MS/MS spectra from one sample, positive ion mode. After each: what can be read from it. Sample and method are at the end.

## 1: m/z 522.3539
184.073 (999, C5H15NO4P+), 522.354 (580, C26H53NO7P+ precursor), 504.344 (104, C26H51NO6P+ (loss of H2O)), 125.000 (67, C2H6O4P+), 86.098 (38), 520.684 (17), 339.289 (13), 166.063 (10)
Annotation?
Ion formula C26H53NO7P+; adduct and structure open. Confidence 1.00. Elutes at 1.7 min.

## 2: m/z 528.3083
387.289 (999, C25H39O3+), 528.310 (833, C27H47NO7P+ precursor), 469.288 (252), 339.290 (167, C21H39O3+), 345.297 (54), 487.211 (46), 184.073 (28), 510.305 (27), 313.257 (20), 386.052 (19), 526.638 (19), 289.274 (18), 329.195 (17), 498.781 (14), 356.297 (13), 240.100 (12), 283.265 (12), 339.320 (12), 131.007 (12), 86.098 (11), 91.058 (11), 232.979 (11)
Identity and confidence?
Lipid: LPE 22:5 (C27H46NO7P, [M+H]+). Elutes at 1.7 min.

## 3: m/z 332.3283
332.331 (999, C23H42N+ precursor), 117.070 (557, C9H9+), 315.174 (393), 91.055 (169, C7H7+), 240.269 (124, C16H34N+ (loss of C7H8)), 115.055 (51), 284.299 (21), 58.067 (19), 195.114 (18), 119.085 (15), 193.099 (14), 149.060 (8), 223.063 (7), 212.241 (6), 65.041 (6)
Identity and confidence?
Benzyl-dimethyl-tetradecylammonium, CCCCCCCCCCCCCC[N+](C)(C)Cc1ccccc1 or a close isomer (C23H42N, [M]+). Likely class: Benzene and substituted derivatives. Confidence 0.91. Elutes at 1.7 min.
Ranked candidates for C23H42N [M]+: Benzyl-dimethyl-tetradecylammonium, CCCCCCCCCCCCCC[N+](C)(C)Cc1ccccc1, p=0.91; not listed, p=0.09

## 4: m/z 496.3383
496.339 (999, C24H51NO7P+ precursor), 184.074 (530, C5H15NO4P+), 478.329 (191, C24H49NO6P+ (loss of H2O)), 104.108 (118, C5H14NO+), 125.000 (35, C2H6O4P+), 313.274 (34, C19H37O3+), 86.098 (24), 494.748 (17), 258.110 (14), 419.257 (12), 166.062 (12), 60.083 (6)
Best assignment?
LPC 16:0, C24H50NO7P, [M+H]+; lysophosphatidylcholine by its class-specific fragments. Elutes at 1.7 min.

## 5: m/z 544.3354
544.336 (999, C26H52NNaO7P+ precursor), 485.264 (598, C23H43NaO7P+ (loss of C3H9N)), 339.289 (212), 146.981 (165, C2H5NaO4P+), 361.271 (23), 86.097 (18), 542.597 (16)
Best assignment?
Likely formula C26H52NO7P ([M+Na]+, ion C26H52NNaO7P+). Confidence 0.98. Elutes at 1.7 min.

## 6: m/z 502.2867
502.290 (999, C23H46NNaO7P+ precursor), 459.246 (696, C21H41NaO7P+ (loss of C2H5N)), 441.238 (140, C21H39NaO6P+ (loss of C2H7NO)), 339.289 (109), 379.280 (21, C21H40NaO4+), 195.004 (20, C3H9NaO6P+), 120.965 (14), 361.268 (13), 457.786 (8), 443.260 (8), 500.687 (7)
Which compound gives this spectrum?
Lipid LPE 18:1 (C23H46NO7P, [M+Na]+), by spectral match. Double-bond position and branching are not determined. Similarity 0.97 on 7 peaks. Elutes at 1.9 min.

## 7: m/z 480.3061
339.290 (999, C21H39O3+), 480.309 (912, C23H47NO7P+ precursor), 462.299 (315, C23H45NO6P+ (loss of H2O)), 308.295 (94, C20H38NO+), 419.257 (57, C21H40O6P+ (loss of C2H7NO)), 265.252 (27), 62.062 (19), 155.011 (17), 216.063 (15), 478.779 (14)
Best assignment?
Fragments are those of a lysophosphatidylethanolamine. Mass fits LPE 18:1, C23H46NO7P, as [M+H]+. Elutes at 1.9 min.

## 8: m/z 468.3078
468.306 (999, C22H47NO7P+ precursor), 327.288 (802, C20H39O3+), 450.299 (190, C22H45NO6P+ (loss of H2O)), 283.174 (117), 451.359 (83), 296.292 (61), 407.260 (53), 433.330 (49), 415.322 (49), 307.187 (44), 133.089 (28), 89.061 (25), 367.212 (25), 177.115 (22), 325.222 (22), 307.212 (19), 62.061 (17), 326.269 (16), 195.038 (16), 216.064 (15), 155.009 (13), 407.278 (9)
Identity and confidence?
[M+H]+ of LPE 17:0, C22H46NO7P (rule-based lipid annotation). Elutes at 2.0 min.

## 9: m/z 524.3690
524.371 (999, C26H55NO7P+ precursor), 184.074 (263, C5H15NO4P+), 506.358 (111, C26H53NO6P+ (loss of H2O)), 104.108 (54, C5H14NO+), 125.000 (14, C2H6O4P+), 341.307 (13, C21H41O3+), 86.098 (9), 258.110 (7), 522.706 (6)
Annotation?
LPC 18:0, C26H54NO7P, [M+H]+; lysophosphatidylcholine by its class-specific fragments. Elutes at 2.5 min.

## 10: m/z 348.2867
313.274 (999), 331.283 (441), 348.286 (385, C20H39NNaO2+ precursor), 239.237 (254, C16H31O+), 113.060 (101, C6H9O2+), 257.247 (58, C16H33O2+ (loss of C4H6NNa)), 57.072 (45), 95.086 (41, C7H11+), 71.087 (36), 85.104 (26), 109.101 (25), 81.071 (23), 123.115 (22), 83.086 (18), 97.103 (15), 295.226 (12), 67.057 (12), 137.133 (12), 221.225 (10)
Identity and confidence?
Ion formula C20H39NNaO2+; adduct and structure open. Another ion of the same compound would help confirm this. Confidence 0.92. Elutes at 2.6 min.

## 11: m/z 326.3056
326.307 (999, C20H40NO2+ precursor), 309.277 (114, C20H37O2+ (loss of NH3)), 135.117 (76, C10H15+), 107.086 (59, C8H11+), 296.307 (56), 283.288 (55), 62.065 (51), 309.299 (43), 308.344 (43), 67.057 (30), 309.255 (29), 83.086 (26, C6H11+), 71.086 (21, C5H11+), 291.182 (14), 97.103 (8), 81.071 (7), 69.071 (7)
What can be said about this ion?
Ion formula C20H40NO2+; adduct and structure open. Confidence 0.96. Elutes at 2.7 min.

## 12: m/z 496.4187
496.420 (999, C26H58NO7+ precursor), 283.174 (470, C12H27O7+), 479.393 (465, C26H55O7+ (loss of NH3)), 133.087 (160), 177.109 (104), 355.323 (73), 184.073 (69), 89.062 (59), 355.304 (37), 221.135 (18), 302.078 (14), 299.192 (14), 285.282 (13), 104.108 (12), 195.120 (11), 71.087 (10), 85.106 (7)
Best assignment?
Likely formula C26H54O7 ([M+NH4]+, ion C26H58NO7+). Confidence 0.97. Elutes at 2.7 min.
Ranked candidates for C26H54O7 [M+NH4]+: 3,6,9,12,15,18-Hexaoxadotriacontan-1-ol, CCCCCCCCCCCCCCOCCOCCOCCOCCOCCOCCO, p=0.30; CCCCCCCCCCCCC(C)OCCOCCOCCOCCOCCOCCO (in silico), p=0.07; not listed, p=0.63

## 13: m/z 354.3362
354.336 (999, C22H44NO2+ precursor), 336.325 (518, C22H42NO+ (loss of H2O)), 319.300 (499, C22H39O+ (loss of H2O + NH3)), 337.303 (163), 301.291 (161), 337.319 (152), 103.075 (133, C5H11O2+), 175.133 (125), 212.199 (118), 228.198 (106), 69.071 (91, C5H9+), 95.086 (85, C7H11+), 97.102 (82, C7H13+), 83.086 (81, C6H11+), 177.167 (77), 147.117 (72, C11H15+), 193.159 (70, C13H21O+), 109.102 (66, C8H13+), 81.070 (64, C6H9+), 336.360 (59), 161.137 (53), 93.070 (48, C7H9+)
Which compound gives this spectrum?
Ion formula C22H44NO2+; adduct and structure open. Confidence 1.00. Elutes at 2.7 min.

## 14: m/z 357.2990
357.300 (999, C21H41O4+ precursor), 339.289 (912, C21H39O3+ (loss of H2O)), 265.253 (821, C18H33O+ (loss of C3H8O3)), 247.242 (504, C18H31+), 135.117 (183, C10H15+), 283.264 (166, C18H35O2+ (loss of C3H6O2)), 121.102 (157, C9H13+), 149.132 (99, C11H17+), 163.148 (96, C12H19+), 81.071 (81, C6H9+), 95.087 (70), 69.073 (58), 109.102 (57, C8H13+), 83.087 (54), 93.070 (48, C7H9+), 165.165 (47, C12H21+), 67.057 (45), 55.058 (43), 123.116 (39, C9H15+), 151.149 (37, C11H19+), 107.085 (35, C8H11+), 79.056 (34)
What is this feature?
Lipid MG 18:1 (C21H40O4, [M+H]+), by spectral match. Class: monoacylglycerol. Elutes at 2.8 min.

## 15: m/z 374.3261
339.290 (999, C21H39O3+ (loss of H2O + NH3)), 357.300 (843, C21H41O4+ (loss of NH3)), 265.253 (720, C18H33O+), 247.242 (250, C18H31+), 283.263 (112, C18H35O2+ (loss of C3H9NO2)), 135.117 (105, C10H15+), 121.102 (105, C9H13+), 374.330 (86, C21H44NO4+ precursor), 149.133 (55, C11H17+), 95.088 (49), 109.102 (43), 83.087 (42, C6H11+), 69.073 (39), 81.072 (35), 97.102 (35), 165.167 (29), 163.146 (29), 151.149 (27), 93.071 (27), 123.117 (25), 107.086 (25), 67.055 (24)
What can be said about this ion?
[M+NH4]+ of MG 18:1, C21H40O4. Confidence 0.91. Elutes at 2.9 min.

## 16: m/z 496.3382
496.339 (999, C24H51NO7P+ precursor), 355.320 (564, C22H43O3+), 283.177 (403), 478.331 (199, C24H49NO6P+ (loss of H2O)), 324.331 (168), 184.074 (116, C5H15NO4P+), 479.397 (112), 133.089 (109, C9H11N+•), 435.289 (104, C22H44O6P+ (loss of C2H7NO)), 89.060 (85), 177.115 (83), 100.116 (60), 217.023 (44), 399.322 (40), 104.107 (38, C5H14NO+), 419.257 (31, C21H40O6P+ (loss of C3H11NO)), 479.376 (22), 455.317 (16), 239.153 (15), 88.080 (14), 104.123 (10), 347.222 (9)
Best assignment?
Ion formula C24H51NO7P+; adduct and structure open. Likely class: Glycerophospholipids. Confidence 1.00. Elutes at 2.9 min.

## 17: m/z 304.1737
113.060 (999, C6H9O2+), 304.177 (139, C14H26NO6+ precursor), 287.149 (129, C14H23O6+ (loss of NH3)), 69.035 (62), 262.985 (20), 111.117 (12)
Best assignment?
Ion formula C14H26NO6+; adduct and structure open. Likely class: Carboxylic acids and derivatives. Confidence 1.00. Elutes at 3.1 min.

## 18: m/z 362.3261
327.290 (999, C20H39O3+ (loss of H2O + NH3)), 345.300 (502, C20H41O4+ (loss of NH3)), 253.253 (282, C17H33O+), 362.328 (83, C20H44NO4+ precursor), 271.263 (66, C17H35O2+ (loss of C3H9NO2)), 57.072 (49), 95.086 (47, C7H11+), 71.088 (41), 109.101 (31), 85.102 (28), 123.117 (25), 81.071 (24), 97.102 (22), 83.086 (20), 137.132 (20), 235.241 (18), 67.056 (14)
What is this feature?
Ion formula C20H44NO4+; adduct and structure open. Likely class: Glycerolipids. Confidence 1.00. Elutes at 3.2 min.

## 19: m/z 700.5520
700.557 (999, C36H78NO11+ precursor), 356.292 (307), 683.525 (153), 367.286 (73), 355.253 (50, C23H33NO2+•), 177.112 (43, C8H17O4+), 133.088 (31), 351.310 (29), 313.303 (28), 640.207 (26), 459.273 (22), 221.140 (15), 367.271 (15), 309.187 (14, C21H25O2+), 265.153 (13), 595.479 (13, C32H67O9+), 177.104 (7)
Annotation?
Ion formula C36H78NO11+; adduct and structure open. Likely class: Organooxygen compounds. Confidence 0.91. Elutes at 3.3 min.

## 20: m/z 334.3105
334.310 (999, C22H40NO+ precursor), 317.286 (572, C22H37O+ (loss of NH3)), 95.086 (122, C7H11+), 317.201 (93), 81.071 (89, C6H9+), 109.102 (80, C8H13+), 67.056 (69), 121.102 (68, C9H13+), 198.184 (55, C12H24NO+), 123.118 (55), 149.131 (51), 135.118 (48, C10H15+), 299.275 (47, C22H35+ (loss of H2O + NH3)), 93.070 (43, C7H9+), 232.986 (43), 97.103 (41), 299.213 (40), 147.120 (38), 165.161 (35), 177.158 (35), 131.086 (34, C10H11+), 83.086 (33, C6H11+)
What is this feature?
Ion formula C22H40NO+; adduct and structure open. Confidence 0.99. Elutes at 3.3 min.

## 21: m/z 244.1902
244.190 (999, C13H26NO3+ precursor), 227.164 (690, C13H23O3+ (loss of NH3)), 163.148 (438, C12H19+ (loss of CH7NO3)), 226.180 (272, C13H24NO2+ (loss of H2O)), 181.160 (262), 227.125 (205), 121.101 (189, C9H13+), 81.071 (180, C6H9+), 141.093 (177), 95.086 (166, C7H11+), 101.009 (148), 55.057 (147), 124.024 (142), 209.176 (136), 143.059 (128), 93.071 (112, C7H9+), 227.199 (112), 107.085 (103, C8H11+), 83.087 (103), 69.071 (101, C5H9+), 97.103 (87), 67.058 (79)
What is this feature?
Ion formula C13H26NO3+; adduct and structure open. Confidence 1.00. Elutes at 3.4 min.
Ranked candidates for C13H25NO3 [M+H]+: 13-amino-13-oxotridecanoic acid, NC(=O)CCCCCCCCCCCC(=O)O (in silico), p=0.11; not listed, p=0.89

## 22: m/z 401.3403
401.342 (999, C27H45O2+ precursor), 383.330 (453, C27H43O+ (loss of H2O)), 312.297 (73), 289.068 (53), 175.111 (47, C12H15O+), 365.319 (36, C27H41+ (loss of 2 H2O)), 95.086 (32, C7H11+), 135.118 (24), 157.101 (20, C12H13+), 311.294 (17), 341.081 (17), 271.206 (17), 177.128 (16), 315.274 (15), 207.212 (15), 109.099 (14), 296.962 (13), 355.337 (12), 145.101 (12), 133.101 (12), 59.062 (11), 159.083 (10)
Annotation?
Ion formula C27H45O2+; adduct and structure open. Likely class: Steroids and steroid derivatives. Confidence 1.00. Elutes at 3.6 min.

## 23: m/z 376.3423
341.305 (999, C21H41O3+ (loss of H2O + NH3)), 359.315 (589, C21H43O4+ (loss of NH3)), 267.268 (231, C18H35O+), 376.344 (112, C21H46NO4+ precursor), 285.281 (61), 71.087 (38), 57.072 (32), 95.087 (31), 85.102 (26), 109.101 (26), 256.963 (25), 137.133 (24), 249.258 (24), 123.116 (24), 81.071 (22), 111.115 (18), 97.102 (18), 67.055 (17), 340.231 (15), 69.071 (10)
What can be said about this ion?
Likely formula C21H42O4 ([M+NH4]+, ion C21H46NO4+). Likely class: Glycerolipids. Confidence 1.00. Elutes at 3.8 min.

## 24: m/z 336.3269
336.326 (999, C22H42NO+ precursor), 319.298 (581, C22H39O+ (loss of NH3)), 301.290 (148, C22H37+ (loss of H2O + NH3)), 95.085 (68, C7H11+), 81.071 (57), 69.071 (46), 67.055 (42, C5H7+), 97.102 (42, C7H13+), 135.116 (42, C10H15+), 83.085 (39, C6H11+), 109.101 (38, C8H13+), 195.035 (36), 123.117 (36, C9H15+), 219.213 (36), 237.079 (35), 238.216 (33, C15H28NO+ (loss of C7H14)), 149.133 (32, C11H17+), 254.248 (31, C16H32NO+ (loss of C6H10)), 147.117 (30, C11H15+), 212.198 (27), 55.057 (27), 205.191 (25)
Annotation?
Ion formula C22H42NO+; adduct and structure open. Confidence 0.99. Elutes at 3.9 min.

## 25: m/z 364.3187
322.312 (999, C21H40NO+ (loss of C2H2O)), 364.324 (862, C23H42NO2+ precursor), 170.129 (75), 151.094 (53), 304.305 (50), 266.292 (47), 170.122 (38), 70.031 (32), 102.090 (19), 329.226 (17)
Best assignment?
Ion formula C23H42NO2+; adduct and structure open. Confidence 0.99. Elutes at 4.4 min.

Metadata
Sample origin: Homo sapiens
Material: cultured liver cells
Strain: Huh-7
Method: positive mode QTOF
Study: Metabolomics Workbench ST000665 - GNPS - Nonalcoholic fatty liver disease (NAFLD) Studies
